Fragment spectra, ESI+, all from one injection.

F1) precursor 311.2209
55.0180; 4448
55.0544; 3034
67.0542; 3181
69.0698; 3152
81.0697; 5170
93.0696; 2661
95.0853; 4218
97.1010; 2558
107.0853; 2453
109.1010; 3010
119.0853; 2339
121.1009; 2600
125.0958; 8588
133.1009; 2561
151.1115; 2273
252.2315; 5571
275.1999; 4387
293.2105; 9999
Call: Ion formula C18H31O4+; adduct and structure open. Observed at 396 s.
Annotated peaks: 293.2105 = C18H29O3+ (H2O lost); 275.1999 = C18H27O2+ (2 H2O lost); 151.1115 = C10H15O+; 133.1009 = C10H13+; 125.0958 = C8H13O+; 121.1009 = C9H13+; 119.0853 = C9H11+; 109.1010 = C8H13+; 107.0853 = C8H11+; 97.1010 = C7H13+; 95.0853 = C7H11+; 93.0696 = C7H9+; 81.0697 = C6H9+; 69.0698 = C5H9+; 67.0542 = C5H7+; 55.0544 = C4H7+; 55.0180 = C3H3O+

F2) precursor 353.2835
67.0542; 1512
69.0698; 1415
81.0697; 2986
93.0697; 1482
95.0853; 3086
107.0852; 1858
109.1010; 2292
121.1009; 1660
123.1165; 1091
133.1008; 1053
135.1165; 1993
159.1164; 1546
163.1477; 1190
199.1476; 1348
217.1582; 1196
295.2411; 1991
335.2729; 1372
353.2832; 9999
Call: Ion formula C25H37O+; adduct and structure open. This ion alone may not settle the call. Observed at 397 s.
Annotated peaks: 353.2832 = C25H37O+ precursor; 335.2729 = C25H35+ (H2O lost); 295.2411 = C22H31+ (C3H6O lost); 217.1582 = C15H21O+; 199.1476 = C15H19+; 163.1477 = C12H19+; 159.1164 = C12H15+; 135.1165 = C10H15+; 133.1008 = C10H13+; 123.1165 = C9H15+; 121.1009 = C9H13+; 109.1010 = C8H13+; 107.0852 = C8H11+; 95.0853 = C7H11+; 93.0697 = C7H9+; 81.0697 = C6H9+; 69.0698 = C5H9+; 67.0542 = C5H7+

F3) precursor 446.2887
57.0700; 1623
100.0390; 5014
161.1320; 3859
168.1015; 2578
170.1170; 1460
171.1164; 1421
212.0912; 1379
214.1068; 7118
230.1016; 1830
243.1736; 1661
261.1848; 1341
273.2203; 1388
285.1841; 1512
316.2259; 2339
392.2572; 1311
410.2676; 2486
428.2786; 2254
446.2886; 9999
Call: Ion formula C26H40NO5+; adduct and structure open. Observed at 397 s.
Annotated peaks: 446.2886 = C26H40NO5+ precursor; 428.2786 = C26H38NO4+ (H2O lost); 410.2676 = C26H36NO3+ (2 H2O lost); 392.2572 = C26H34NO2+ (3 H2O lost); 316.2259 = C20H30NO2+; 285.1841 = C19H25O2+; 273.2203 = C19H29O+; 261.1848 = C17H25O2+; 243.1736 = C17H23O+; 230.1016 = C10H16NO5+; 214.1068 = C10H16NO4+; 212.0912 = C10H14NO4+; 171.1164 = C13H15+; 170.1170 = C9H16NO2+; 168.1015 = C9H14NO2+; 161.1320 = C12H17+; 100.0390 = C4H6NO2+; 57.0700 = C4H9+

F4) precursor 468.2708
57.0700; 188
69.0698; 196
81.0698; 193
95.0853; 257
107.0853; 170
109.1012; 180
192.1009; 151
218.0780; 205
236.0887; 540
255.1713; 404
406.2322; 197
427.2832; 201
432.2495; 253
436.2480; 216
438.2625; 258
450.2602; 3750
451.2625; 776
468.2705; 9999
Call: C26H39NNaO5+; most likely C26H39NO5 as [M+Na]+. No structure assigned. Observed at 397 s.
Annotated peaks: 468.2705 = C26H39NNaO5+ precursor; 450.2602 = C26H37NNaO4+ (H2O lost); 255.1713 = C16H24NaO+; 236.0887 = C10H15NNaO4+; 218.0780 = C10H13NNaO3+; 192.1009 = C11H14NO2+; 109.1012 = C8H13+; 107.0853 = C8H11+; 95.0853 = C7H11+; 81.0698 = C6H9+; 69.0698 = C5H9+; 57.0700 = C4H9+

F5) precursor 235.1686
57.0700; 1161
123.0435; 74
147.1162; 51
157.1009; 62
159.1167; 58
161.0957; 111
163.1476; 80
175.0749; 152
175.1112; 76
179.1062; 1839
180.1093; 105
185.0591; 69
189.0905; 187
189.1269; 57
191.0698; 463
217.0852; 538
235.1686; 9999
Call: C15H23O2+; most likely C15H22O2 as [M+H]+. No structure assigned. Observed at 400 s.
Annotated peaks: 235.1686 = C15H23O2+ precursor; 179.1062 = C11H15O2+ (C4H8 lost); 175.1112 = C12H15O+ (C3H8O lost); 163.1476 = C12H19+ (C3H4O2 lost); 161.0957 = C11H13O+ (C4H10O lost); 123.0435 = C7H7O2+; 57.0700 = C4H9+
Chance of each structure for C15H22O2 [M+H]+: 3,5-Ditert-butyl-4-hydroxybenzaldehyde, CC(C)(C)c1cc(C=O)cc(C(C)(C)C)c1O: 19%; 3,5-Di-tert-butylsalicylaldehyde, CC(C)(C)c1cc(C=O)c(O)c(C(C)(C)C)c1: 19%; 3,5-Di-tert-butylbenzoic acid, CC(C)(C)c1cc(C(=O)O)cc(C(C)(C)C)c1: 4%; not listed: 58%

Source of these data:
Organism or sample type: Alternaria
Instrument: Q Exactive
Preparation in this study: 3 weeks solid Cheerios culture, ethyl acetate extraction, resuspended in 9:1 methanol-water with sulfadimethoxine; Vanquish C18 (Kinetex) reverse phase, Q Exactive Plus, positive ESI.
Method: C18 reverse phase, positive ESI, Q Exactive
Material: fungal culture extract
Time: 3 weeks
Extract: ethyl acetate
Title: Chemical and Genetic Fungal Diversity
MassIVE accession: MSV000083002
